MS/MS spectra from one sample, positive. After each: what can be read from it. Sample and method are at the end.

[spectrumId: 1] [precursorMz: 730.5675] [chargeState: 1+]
m/z: 97.102, ab: 4; m/z: 99.081, ab: 2; m/z: 101.097, ab: 8, label: C6H13O+; m/z: 115.076, ab: 4; m/z: 115.112, ab: 48, label: C7H15O+; m/z: 117.091, ab: 38, label: C6H13O2+
m/z: 159.139, ab: 3; m/z: 173.154, ab: 100, label: C10H21O2+; m/z: 175.133, ab: 6, label: C9H19O3+; m/z: 231.195, ab: 11, label: C13H27O3+; m/z: 233.175, ab: 3; m/z: 730.557, ab: 4
Assignment: Likely formula C37H76O12 ([M+NH4]+, ion C37H80NO12+). Class: Organooxygen compounds. tR 11.0 min.
Structure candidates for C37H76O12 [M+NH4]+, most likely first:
  CCCCOCC(C)OCC(C)OCC(C)OCC(C)OCC(C)OCC(C)OCC(C)OCC(C)OCC(C)OCC(C)OCC(C)O 0.38
  CCCCOC(C)COC(C)COC(C)COC(C)COC(C)COC(C)COC(C)COC(C)COC(C)COC(C)COC(C)CO 0.13
  CCCCOCCCOCCCOCCCOCCCOCCCOCCCOCCCOCCCOCCCOCCCOCCCO 0.03
  something else 0.46

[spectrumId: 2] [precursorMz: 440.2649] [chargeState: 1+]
m/z: 79.055, ab: 43, label: C6H7+; m/z: 91.055, ab: 40, label: C7H7+; m/z: 93.070, ab: 34, label: C7H9+; m/z: 95.086, ab: 33, label: C7H11+; m/z: 105.070, ab: 46, label: C8H9+; m/z: 107.086, ab: 85, label: C8H11+
m/z: 117.070, ab: 67, label: C9H9+; m/z: 119.086, ab: 28, label: C9H11+; m/z: 131.086, ab: 84, label: C10H11+; m/z: 133.101, ab: 60, label: C10H13+; m/z: 145.101, ab: 43, label: C11H13+; m/z: 159.066, ab: 47
m/z: 173.133, ab: 100, label: C13H17+; m/z: 201.128, ab: 38, label: C14H17O+
Assignment: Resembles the [M+NH4]+ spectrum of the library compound (CC1CCC2(C)C(CC(O)C(O)C23CO3)C1(C)CCC1=CC(O)OC1=O, m/z 384.2381); the precursor differs by +C3H4O. (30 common, 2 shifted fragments) Ion C23H38NO7+, neutral C23H34O7. The formula is firmer than the structure. tR 10.6 min.

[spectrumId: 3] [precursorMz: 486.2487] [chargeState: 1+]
m/z: 81.071, ab: 18, label: C6H9+; m/z: 93.071, ab: 9, label: C7H9+; m/z: 95.086, ab: 17, label: C7H11+; m/z: 107.086, ab: 11, label: C8H11+; m/z: 109.102, ab: 13, label: C8H13+; m/z: 119.086, ab: 8, label: C9H11+
m/z: 123.117, ab: 9, label: C9H15+; m/z: 133.102, ab: 9, label: C10H13+; m/z: 135.117, ab: 9, label: C10H15+; m/z: 137.133, ab: 8, label: C10H17+; m/z: 282.061, ab: 10, label: C12H12NO7+; m/z: 362.124, ab: 8, label: C18H20NO7+
m/z: 468.235, ab: 10; m/z: 486.249, ab: 100, label: C27H36NO7+ (precursor)
Assignment: Level 4: C27H36NO7+. tR 10.6 min.

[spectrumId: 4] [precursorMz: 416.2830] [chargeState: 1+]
m/z: 81.071, ab: 38, label: C6H9+; m/z: 83.086, ab: 18, label: C6H11+; m/z: 93.070, ab: 19, label: C7H9+; m/z: 95.086, ab: 46, label: C7H11+; m/z: 107.086, ab: 31, label: C8H11+; m/z: 109.102, ab: 41, label: C8H13+
m/z: 119.086, ab: 23, label: C9H11+; m/z: 121.101, ab: 26, label: C9H13+; m/z: 123.117, ab: 18, label: C9H15+; m/z: 133.101, ab: 39, label: C10H13+; m/z: 151.112, ab: 26, label: C10H15O+; m/z: 245.226, ab: 18
m/z: 263.237, ab: 17, label: C18H31O+; m/z: 297.279, ab: 100, label: C19H37O2+
Assignment: Likely formula C22H41NO4S ([M+H]+, ion C22H42NO4S+). tR 10.5 min.

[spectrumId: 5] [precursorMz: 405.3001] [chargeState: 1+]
m/z: 81.071, ab: 13, label: C6H9+; m/z: 85.065, ab: 13, label: C5H9O+; m/z: 95.086, ab: 9, label: C7H11+; m/z: 107.086, ab: 9, label: C8H11+; m/z: 121.102, ab: 9, label: C9H13+; m/z: 163.148, ab: 13, label: C12H19+
m/z: 177.127, ab: 12, label: C12H17O+; m/z: 181.158, ab: 9, label: C12H21O+; m/z: 191.107, ab: 28, label: C12H15O2+; m/z: 203.144, ab: 12, label: C14H19O+; m/z: 259.190, ab: 21; m/z: 289.216, ab: 100, label: C19H29O2+
m/z: 373.274, ab: 27; m/z: 405.300, ab: 13, label: C25H41O4+ (precursor)
Assignment: Likely formula C25H40O4 ([M+H]+, ion C25H41O4+). tR 11.8 min.

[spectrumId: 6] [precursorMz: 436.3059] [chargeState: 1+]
m/z: 81.071, ab: 39, label: C6H9+; m/z: 84.081, ab: 100, label: C5H10N+; m/z: 95.086, ab: 53, label: C7H11+; m/z: 105.070, ab: 46, label: C8H9+; m/z: 107.086, ab: 42, label: C8H11+; m/z: 109.102, ab: 35, label: C8H13+
m/z: 121.102, ab: 34, label: C9H13+; m/z: 133.102, ab: 28, label: C10H13+; m/z: 159.117, ab: 27, label: C12H15+; m/z: 172.043, ab: 36; m/z: 184.097, ab: 79, label: C9H14NO3+; m/z: 290.284, ab: 29, label: C20H36N+
m/z: 386.272, ab: 52; m/z: 418.296, ab: 100, label: C25H40NO4+ (H2O lost)
Assignment: Composition C25H42NO5+; not identified further. tR 10.7 min.

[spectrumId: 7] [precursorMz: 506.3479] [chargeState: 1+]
m/z: 107.086, ab: 20, label: C8H11+; m/z: 109.102, ab: 34, label: C8H13+; m/z: 133.102, ab: 19, label: C10H13+; m/z: 135.081, ab: 20, label: C9H11O+; m/z: 149.096, ab: 22, label: C10H13O+; m/z: 153.091, ab: 28, label: C9H13O2+
m/z: 167.107, ab: 32, label: C10H15O2+; m/z: 213.112, ab: 100, label: C11H17O4+; m/z: 331.190, ab: 49; m/z: 349.202, ab: 35, label: C20H29O5+; m/z: 387.254, ab: 95, label: C24H35O4+; m/z: 405.263, ab: 56
m/z: 471.312, ab: 50, label: C29H43O5+ (H2O + NH3 lost); m/z: 489.323, ab: 40, label: C29H45O6+ (NH3 lost)
Assignment: Likely formula C29H44O6 ([M+NH4]+, ion C29H48NO6+). tR 10.8 min.

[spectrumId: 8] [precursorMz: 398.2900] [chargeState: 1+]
m/z: 81.071, ab: 9, label: C6H9+; m/z: 85.102, ab: 14, label: C6H13+; m/z: 107.086, ab: 7, label: C8H11+; m/z: 109.102, ab: 6, label: C8H13+; m/z: 117.055, ab: 100, label: C5H9O3+; m/z: 121.065, ab: 8, label: C8H9O+
m/z: 133.065, ab: 9, label: C9H9O+; m/z: 135.081, ab: 15, label: C9H11O+; m/z: 135.117, ab: 8, label: C10H15+; m/z: 149.060, ab: 6, label: C9H9O2+; m/z: 149.096, ab: 15, label: C10H13O+; m/z: 177.091, ab: 9, label: C11H13O2+
m/z: 247.206, ab: 13, label: C17H27O+; m/z: 255.123, ab: 36, label: C13H19O5+
Assignment: Likely formula C22H36O5 ([M+NH4]+, ion C22H40NO5+). tR 11.0 min.

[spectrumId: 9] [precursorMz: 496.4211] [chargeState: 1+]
m/z: 85.102, ab: 7, label: C6H13+; m/z: 89.060, ab: 100; m/z: 133.086, ab: 64; m/z: 177.112, ab: 15; m/z: 195.123, ab: 3; m/z: 239.150, ab: 4
m/z: 283.175, ab: 38, label: C12H27O7+; m/z: 479.394, ab: 4
Assignment: Likely formula C26H54O7 ([M+NH4]+, ion C26H58NO7+). Class: Organooxygen compounds. tR 11.2 min.
Structure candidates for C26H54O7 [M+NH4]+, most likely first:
  3,6,9,12,15,18-Hexaoxadotriacontan-1-ol, CCCCCCCCCCCCCCOCCOCCOCCOCCOCCOCCO 0.30
  CCCCCCCCCCCCC(C)OCCOCCOCCOCCOCCOCCO (in silico) 0.07
  something else 0.63

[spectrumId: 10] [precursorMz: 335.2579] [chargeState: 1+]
m/z: 79.055, ab: 8, label: C6H7+; m/z: 81.070, ab: 13, label: C6H9+; m/z: 105.070, ab: 16, label: C8H9+; m/z: 107.086, ab: 11, label: C8H11+; m/z: 119.086, ab: 8, label: C9H11+; m/z: 121.101, ab: 9, label: C9H13+
m/z: 133.101, ab: 9, label: C10H13+; m/z: 135.117, ab: 13, label: C10H15+; m/z: 147.117, ab: 11, label: C11H15+; m/z: 163.112, ab: 15, label: C11H15O+; m/z: 175.148, ab: 8, label: C13H19+; m/z: 275.237, ab: 26, label: C19H31O+ (C2H4O2 lost)
m/z: 303.232, ab: 100, label: C20H31O2+ (CH4O lost); m/z: 335.260, ab: 8, label: C21H35O3+ (precursor)
Assignment: Likely formula C21H34O3 ([M+H]+, ion C21H35O3+). tR 11.0 min.

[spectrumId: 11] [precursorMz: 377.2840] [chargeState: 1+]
m/z: 105.070, ab: 3; m/z: 109.102, ab: 3; m/z: 111.117, ab: 4, label: C8H15+; m/z: 121.101, ab: 2; m/z: 171.081, ab: 18, label: C12H11O+; m/z: 173.096, ab: 100, label: C12H13O+
m/z: 185.096, ab: 3; m/z: 199.112, ab: 3; m/z: 213.128, ab: 4; m/z: 265.159, ab: 5, label: C19H21O+; m/z: 267.174, ab: 36, label: C19H23O+; m/z: 377.284, ab: 49, label: C27H37O+ (precursor)
Assignment: Composition C27H37O+; not identified further. Class: Steroids and steroid derivatives. tR 12.1 min.

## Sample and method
Source given for the study: environmental samples
Mass spectrometer: Q Exactive
Run details: material: seawater dissolved organic matter; setting: California Current Ecosystem, open ocean; extract: solid-phase extraction, PPL cartridge
Title: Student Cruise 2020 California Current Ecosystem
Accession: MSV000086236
